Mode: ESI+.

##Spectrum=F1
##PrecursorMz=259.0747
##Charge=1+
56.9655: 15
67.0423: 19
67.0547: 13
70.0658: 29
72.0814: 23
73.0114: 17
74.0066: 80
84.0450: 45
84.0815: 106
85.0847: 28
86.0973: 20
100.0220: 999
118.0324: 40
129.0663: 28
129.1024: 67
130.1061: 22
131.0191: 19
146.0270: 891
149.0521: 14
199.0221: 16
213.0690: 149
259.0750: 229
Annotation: Fragment formulas: 213.0690 C9H13N2O2S+, 146.0270 C5H8NO2S+, 100.0220 C4H6NS+, 84.0815 C5H10N+. The ion is C10H15N2O4S+. Likely class: Carboxylic acids and derivatives. Estimated probability 0.99. CE 27.5.

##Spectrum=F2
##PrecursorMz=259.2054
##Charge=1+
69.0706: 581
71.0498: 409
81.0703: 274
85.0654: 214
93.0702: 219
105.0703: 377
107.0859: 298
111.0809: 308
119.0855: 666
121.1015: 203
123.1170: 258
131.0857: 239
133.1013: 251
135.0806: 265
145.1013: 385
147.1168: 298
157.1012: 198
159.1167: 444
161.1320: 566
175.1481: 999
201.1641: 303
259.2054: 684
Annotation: Main product ions: 175.1481 C13H19+, 161.1320 C12H17+, 119.0855 C9H11+, 69.0706 C5H9+. The ion is C18H27O+. Likely class: Prenol lipids. Estimated probability 1.00. CE 27.5.

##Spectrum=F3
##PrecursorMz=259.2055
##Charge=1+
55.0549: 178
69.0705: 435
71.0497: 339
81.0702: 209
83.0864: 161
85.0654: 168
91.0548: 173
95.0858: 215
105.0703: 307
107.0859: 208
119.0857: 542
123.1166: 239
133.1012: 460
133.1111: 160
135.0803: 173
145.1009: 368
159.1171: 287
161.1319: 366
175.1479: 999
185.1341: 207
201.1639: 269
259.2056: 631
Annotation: Fragment formulas: 175.1479 C13H19+, 145.1009 C11H13+, 133.1012 C10H13+, 119.0857 C9H11+, 71.0497 C4H7O+, 69.0705 C5H9+. The ion is C18H27O+. Likely class: Prenol lipids. Estimated probability 1.00. CE 27.5.

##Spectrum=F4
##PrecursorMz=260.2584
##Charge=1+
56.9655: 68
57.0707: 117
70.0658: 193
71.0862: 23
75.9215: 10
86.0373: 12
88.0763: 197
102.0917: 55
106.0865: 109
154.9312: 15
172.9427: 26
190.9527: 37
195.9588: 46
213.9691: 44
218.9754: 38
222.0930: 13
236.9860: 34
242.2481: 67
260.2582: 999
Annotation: Fragment formulas: 242.2481 C15H32NO+, 71.0862 C5H11+, 57.0707 C4H9+. The ion is C15H34NO2+. Likely class: Fatty Acyls. Estimated probability 1.00. CE 27.5.

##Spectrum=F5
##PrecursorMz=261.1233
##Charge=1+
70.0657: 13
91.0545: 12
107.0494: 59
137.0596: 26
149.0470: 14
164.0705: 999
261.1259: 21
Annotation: Fragments: 164.0705 C9H10NO2+, 107.0494 C7H7O+. Likely formula C14H16N2O3 ([M+H]+, ion C14H17N2O3+). Estimated probability 0.97. CE 27.5.
Possible structures for C14H16N2O3 [M+H]+ (probability): cyclo(tyrosyl-prolyl), O=C1NC(Cc2ccc(O)cc2)C(=O)N2CCCC12 0.38; none of these 0.62

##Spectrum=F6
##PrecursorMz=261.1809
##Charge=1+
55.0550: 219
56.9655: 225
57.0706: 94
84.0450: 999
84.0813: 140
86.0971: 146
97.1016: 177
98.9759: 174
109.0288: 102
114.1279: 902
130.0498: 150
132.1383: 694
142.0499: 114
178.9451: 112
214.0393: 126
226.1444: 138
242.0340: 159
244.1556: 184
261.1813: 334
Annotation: Fragments: 132.1383 C7H18NO+, 114.1279 C7H16N+, 84.0450 C4H6NO+. Likely formula C12H24N2O4 ([M+H]+, ion C12H25N2O4+). Likely class: Carboxylic acids and derivatives. Estimated probability 0.97. CE 27.5.

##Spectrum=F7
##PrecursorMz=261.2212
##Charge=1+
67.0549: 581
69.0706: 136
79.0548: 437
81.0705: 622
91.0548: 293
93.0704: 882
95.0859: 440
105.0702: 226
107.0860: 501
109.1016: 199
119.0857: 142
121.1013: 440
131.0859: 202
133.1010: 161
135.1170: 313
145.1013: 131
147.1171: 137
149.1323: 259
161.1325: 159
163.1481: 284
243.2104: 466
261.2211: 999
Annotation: Main product ions: 107.0860 C8H11+, 93.0704 C7H9+, 81.0705 C6H9+, 67.0549 C5H7+. The ion is C18H29O+. Estimated probability 1.00. CE 27.5.

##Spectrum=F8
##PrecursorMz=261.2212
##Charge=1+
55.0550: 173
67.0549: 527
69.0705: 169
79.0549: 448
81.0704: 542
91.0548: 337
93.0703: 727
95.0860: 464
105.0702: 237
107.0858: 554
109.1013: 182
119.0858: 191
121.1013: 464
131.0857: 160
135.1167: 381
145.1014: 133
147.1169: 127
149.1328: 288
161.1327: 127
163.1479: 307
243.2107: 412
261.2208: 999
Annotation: Main product ions: 107.0858 C8H11+, 93.0703 C7H9+. The ion is C18H29O+. Estimated probability 1.00. CE 27.5.

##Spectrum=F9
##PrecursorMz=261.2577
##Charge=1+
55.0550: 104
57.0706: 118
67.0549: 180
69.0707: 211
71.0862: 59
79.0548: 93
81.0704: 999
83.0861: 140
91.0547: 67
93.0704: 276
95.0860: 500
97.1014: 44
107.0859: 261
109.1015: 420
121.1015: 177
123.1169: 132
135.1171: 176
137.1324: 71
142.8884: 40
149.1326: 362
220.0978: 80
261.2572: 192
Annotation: Fragments: 109.1015 C8H13+, 95.0860 C7H11+, 81.0704 C6H9+. The ion is C19H33+. Estimated probability 1.00. CE 27.5.

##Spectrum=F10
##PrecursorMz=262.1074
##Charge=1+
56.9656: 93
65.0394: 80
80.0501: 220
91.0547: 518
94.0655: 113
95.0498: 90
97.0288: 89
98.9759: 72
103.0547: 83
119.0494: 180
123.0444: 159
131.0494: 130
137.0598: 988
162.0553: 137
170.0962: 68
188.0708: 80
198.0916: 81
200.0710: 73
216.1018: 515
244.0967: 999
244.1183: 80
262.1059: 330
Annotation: Main product ions: 244.0967 C14H14NO3+, 137.0598 C8H9O2+, 91.0547 C7H7+. Likely formula C14H15NO4 ([M+H]+, ion C14H16NO4+). Estimated probability 0.84. CE 27.5.
Possible structures for C14H15NO4 [M+H]+ (probability): O=Cc1ccc(CO)n1CCc1ccc(O)c(O)c1 0.32; none of these 0.68

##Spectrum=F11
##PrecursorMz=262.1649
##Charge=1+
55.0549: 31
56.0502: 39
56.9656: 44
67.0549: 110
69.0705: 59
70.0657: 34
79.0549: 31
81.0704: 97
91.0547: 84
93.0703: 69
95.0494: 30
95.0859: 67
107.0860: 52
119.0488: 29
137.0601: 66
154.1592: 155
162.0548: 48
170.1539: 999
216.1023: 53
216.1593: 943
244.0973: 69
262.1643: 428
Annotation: Fragments: 216.1593 C11H22NO3+, 170.1539 C10H20NO+, 154.1592 C10H20N+, 67.0549 C5H7+. Likely formula C12H23NO5 ([M+H]+, ion C12H24NO5+). Estimated probability 0.95. CE 27.5.

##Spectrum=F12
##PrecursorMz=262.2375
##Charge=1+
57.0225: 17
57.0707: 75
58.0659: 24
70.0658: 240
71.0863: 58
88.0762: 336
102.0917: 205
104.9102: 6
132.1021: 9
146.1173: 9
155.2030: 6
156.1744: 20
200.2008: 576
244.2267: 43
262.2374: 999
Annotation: Fragment formulas: 200.2008 C12H26NO+, 88.0762 C4H10NO+, 70.0658 C4H8N+. The ion is C14H32NO3+. Estimated probability 1.00. CE 27.5.

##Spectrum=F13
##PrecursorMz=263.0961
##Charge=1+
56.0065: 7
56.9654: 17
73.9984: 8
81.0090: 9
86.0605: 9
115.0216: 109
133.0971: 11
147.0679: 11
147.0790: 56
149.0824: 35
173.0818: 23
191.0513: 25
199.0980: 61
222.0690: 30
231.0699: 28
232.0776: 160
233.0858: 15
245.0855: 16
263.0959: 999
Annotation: Formula C12H14N4OS, ion [M+H]+. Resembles Thiochrome (CC1=C(CCO)SC2=Nc3nc(C)ncc3CN21) but not peak for peak; possibly an isomer. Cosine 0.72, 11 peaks. CE 27.5.

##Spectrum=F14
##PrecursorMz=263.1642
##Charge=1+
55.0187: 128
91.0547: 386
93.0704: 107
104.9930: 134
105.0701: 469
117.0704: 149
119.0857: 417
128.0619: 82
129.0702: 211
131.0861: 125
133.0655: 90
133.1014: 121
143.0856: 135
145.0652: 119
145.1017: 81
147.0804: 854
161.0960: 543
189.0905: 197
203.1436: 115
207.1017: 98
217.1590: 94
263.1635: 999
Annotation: Fragment formulas: 161.0960 C11H13O+, 147.0804 C10H11O+. The ion is C16H23O3+. Estimated probability 1.00. CE 27.5.

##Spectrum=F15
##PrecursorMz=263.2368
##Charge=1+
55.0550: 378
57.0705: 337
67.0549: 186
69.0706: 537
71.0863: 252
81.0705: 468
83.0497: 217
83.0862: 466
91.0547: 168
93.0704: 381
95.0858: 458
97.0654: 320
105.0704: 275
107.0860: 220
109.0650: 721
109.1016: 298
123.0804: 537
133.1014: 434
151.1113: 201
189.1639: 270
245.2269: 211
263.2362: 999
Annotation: Fragments: 123.0804 C8H11O+, 109.0650 C7H9O+, 95.0858 C7H11+, 83.0862 C6H11+, 81.0705 C6H9+, 69.0706 C5H9+. The ion is C18H31O+. Estimated probability 1.00. CE 27.5.

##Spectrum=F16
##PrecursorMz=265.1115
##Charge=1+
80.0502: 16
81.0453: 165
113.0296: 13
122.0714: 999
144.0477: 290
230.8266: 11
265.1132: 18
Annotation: Fragment formulas: 144.0477 C6H10NOS+, 122.0714 C6H8N3+, 81.0453 C4H5N2+, 80.0502 C5H6N+. Putatively Thiamine (C12H17N4OS, [M]+): Cc1ncc(C[n+]2csc(CCO)c2C)c(=N)[nH]1. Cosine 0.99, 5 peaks. CE 27.5.

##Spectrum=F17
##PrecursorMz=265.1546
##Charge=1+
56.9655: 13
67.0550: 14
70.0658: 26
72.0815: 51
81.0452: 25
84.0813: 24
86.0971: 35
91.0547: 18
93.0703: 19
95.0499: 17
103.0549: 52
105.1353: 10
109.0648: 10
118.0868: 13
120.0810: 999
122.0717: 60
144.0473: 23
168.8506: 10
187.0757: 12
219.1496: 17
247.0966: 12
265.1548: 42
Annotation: Marker ions: 120.0810 phenylalanine immonium, 72.0815 valine immonium. [M+H]+ of C14H20N2O3. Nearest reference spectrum Phenylalanylvaline, CC(C)C(NC(=O)C(N)Cc1ccccc1)C(=O)O; the fit is partial, so an isomer is as likely. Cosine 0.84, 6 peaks. CE 27.5.

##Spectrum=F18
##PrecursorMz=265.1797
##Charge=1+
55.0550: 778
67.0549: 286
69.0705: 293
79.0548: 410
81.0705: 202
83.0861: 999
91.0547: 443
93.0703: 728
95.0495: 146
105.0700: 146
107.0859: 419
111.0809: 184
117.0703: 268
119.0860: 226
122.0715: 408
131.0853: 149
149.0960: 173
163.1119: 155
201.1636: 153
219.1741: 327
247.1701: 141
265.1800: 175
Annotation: Assigned ions: 93.0703 C7H9+, 83.0861 C6H11+, 55.0550 C4H7+. The ion is C16H25O3+. Estimated probability 0.99. CE 27.5.

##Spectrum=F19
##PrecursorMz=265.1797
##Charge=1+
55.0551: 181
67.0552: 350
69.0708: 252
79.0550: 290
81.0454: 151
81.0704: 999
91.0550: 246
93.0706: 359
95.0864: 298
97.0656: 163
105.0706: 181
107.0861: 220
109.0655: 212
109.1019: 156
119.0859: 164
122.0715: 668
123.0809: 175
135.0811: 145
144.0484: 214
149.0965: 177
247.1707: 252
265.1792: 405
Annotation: The ion is C16H25O3+. Estimated probability 1.00. CE 27.5.

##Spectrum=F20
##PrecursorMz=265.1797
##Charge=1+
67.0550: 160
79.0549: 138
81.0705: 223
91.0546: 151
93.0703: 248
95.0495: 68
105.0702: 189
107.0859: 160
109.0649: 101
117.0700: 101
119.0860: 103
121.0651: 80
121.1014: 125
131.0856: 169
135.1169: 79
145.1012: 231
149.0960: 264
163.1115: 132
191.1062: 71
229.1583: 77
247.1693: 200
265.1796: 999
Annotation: Main product ions: 149.0960 C10H13O+, 145.1012 C11H13+, 93.0703 C7H9+, 81.0705 C6H9+. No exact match. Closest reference: 8-[3-oxo-2-[(E)-pent-2-enyl]cyclopenten-1-yl]octanoic acid, CCC=CCC1=C(CCCCCCCC(=O)O)CCC1=O ([M+H]+ 293.2111), shifted by -28.0313 (-C2H4). 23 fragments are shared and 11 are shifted. Likely C16H24O3, observed as [M+H]+. The scaffold is a hypothesis. CE 27.5.

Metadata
Source given for the study: Marchantia polymorpha
Acquired on: Q Exactive
Dataset: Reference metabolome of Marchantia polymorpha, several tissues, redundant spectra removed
